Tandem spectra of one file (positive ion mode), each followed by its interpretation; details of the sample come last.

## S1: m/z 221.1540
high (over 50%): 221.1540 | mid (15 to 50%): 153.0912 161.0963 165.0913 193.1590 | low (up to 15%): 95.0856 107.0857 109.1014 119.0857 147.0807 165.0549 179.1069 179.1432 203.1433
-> Ion C14H21O2+, likely [M+H]+ of C14H20O2; structure open. (p = 0.94). RT = 10.5 min.
Annotated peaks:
  m/z 95.0856 C7H11+
  m/z 107.0857 C8H11+
  m/z 109.1014 C8H13+
  m/z 119.0857 C9H11+
  m/z 147.0807 C10H11O+ (loss of C4H10O)
  m/z 153.0912 C9H13O2+ (loss of C5H8)
  m/z 161.0963 C11H13O+ (loss of C3H8O)
  m/z 165.0913 C10H13O2+ (loss of C4H8)
  m/z 179.1069 C11H15O2+ (loss of C3H6)
  m/z 179.1432 C12H19O+ (loss of C2H2O)
  m/z 193.1590 C13H21O+ (loss of CO)
  m/z 203.1433 C14H19O+ (loss of H2O)
  m/z 221.1540 C14H21O2+ (precursor)

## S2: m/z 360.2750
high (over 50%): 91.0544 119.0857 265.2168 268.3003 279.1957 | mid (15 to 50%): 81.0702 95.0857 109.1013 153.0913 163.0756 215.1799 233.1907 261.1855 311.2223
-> Composition C19H38NO5+; not identified further. (p = 0.99). RT = 10.5 min.
Annotated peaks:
  m/z 81.0702 C6H9+
  m/z 91.0544 C7H7+
  m/z 95.0857 C7H11+
  m/z 109.1013 C8H13+
  m/z 119.0857 C9H11+
  m/z 153.0913 C9H13O2+
  m/z 163.0756 C10H11O2+
  m/z 215.1799 C16H23+
  m/z 233.1907 C16H25O+
  m/z 261.1855 C17H25O2+ (loss of C2H13NO3)
  m/z 265.2168 C17H29O2+ (loss of C2H9NO3)
  m/z 279.1957 C17H27O3+ (loss of C2H11NO2)
  m/z 311.2223 C18H31O4+ (loss of CH7NO)

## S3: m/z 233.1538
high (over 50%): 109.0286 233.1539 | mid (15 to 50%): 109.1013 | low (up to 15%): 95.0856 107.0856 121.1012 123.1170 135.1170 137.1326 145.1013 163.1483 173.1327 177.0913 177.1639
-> Composition C15H21O2+; not identified further. (p = 1.00). RT = 10.5 min.
Annotated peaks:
  m/z 95.0856 C7H11+
  m/z 107.0856 C8H11+
  m/z 109.0286 C6H5O2+
  m/z 109.1013 C8H13+
  m/z 121.1012 C9H13+
  m/z 123.1170 C9H15+
  m/z 135.1170 C10H15+ (loss of C5H6O2)
  m/z 137.1326 C10H17+ (loss of C5H4O2)
  m/z 145.1013 C11H13+ (loss of C4H8O2)
  m/z 163.1483 C12H19+ (loss of C3H2O2)
  m/z 173.1327 C13H17+ (loss of C2H4O2)
  m/z 177.0913 C11H13O2+ (loss of C4H8)
  m/z 177.1639 C13H21+ (loss of C2O2)
  m/z 233.1539 C15H21O2+ (precursor)

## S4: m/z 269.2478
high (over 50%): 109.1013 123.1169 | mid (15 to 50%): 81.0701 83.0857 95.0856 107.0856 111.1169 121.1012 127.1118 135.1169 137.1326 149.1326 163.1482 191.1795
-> Composition C17H33O2+; not identified further. (p = 1.00). RT = 10.5 min.
Annotated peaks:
  m/z 81.0701 C6H9+
  m/z 83.0857 C6H11+
  m/z 95.0856 C7H11+
  m/z 107.0856 C8H11+
  m/z 109.1013 C8H13+
  m/z 111.1169 C8H15+
  m/z 121.1012 C9H13+
  m/z 123.1169 C9H15+
  m/z 127.1118 C8H15O+
  m/z 135.1169 C10H15+
  m/z 137.1326 C10H17+
  m/z 191.1795 C14H23+ (loss of C3H10O2)

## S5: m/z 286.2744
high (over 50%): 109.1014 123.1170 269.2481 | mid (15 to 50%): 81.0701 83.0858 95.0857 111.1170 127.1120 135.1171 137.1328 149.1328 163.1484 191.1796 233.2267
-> Ion C17H36NO2+, likely [M+NH4]+ of C17H32O2; structure open. (p = 0.95). RT = 10.6 min.
Annotated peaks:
  m/z 81.0701 C6H9+
  m/z 83.0858 C6H11+
  m/z 95.0857 C7H11+
  m/z 109.1014 C8H13+
  m/z 111.1170 C8H15+
  m/z 123.1170 C9H15+
  m/z 127.1120 C8H15O+
  m/z 135.1171 C10H15+
  m/z 137.1328 C10H17+
  m/z 149.1328 C11H17+
  m/z 191.1796 C14H23+ (loss of C3H13NO2)
  m/z 233.2267 C17H29+ (loss of 2 H2O + NH3)
  m/z 269.2481 C17H33O2+ (loss of NH3)

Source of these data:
Source given for the study: environmental samples
Instrument: Q Exactive
Run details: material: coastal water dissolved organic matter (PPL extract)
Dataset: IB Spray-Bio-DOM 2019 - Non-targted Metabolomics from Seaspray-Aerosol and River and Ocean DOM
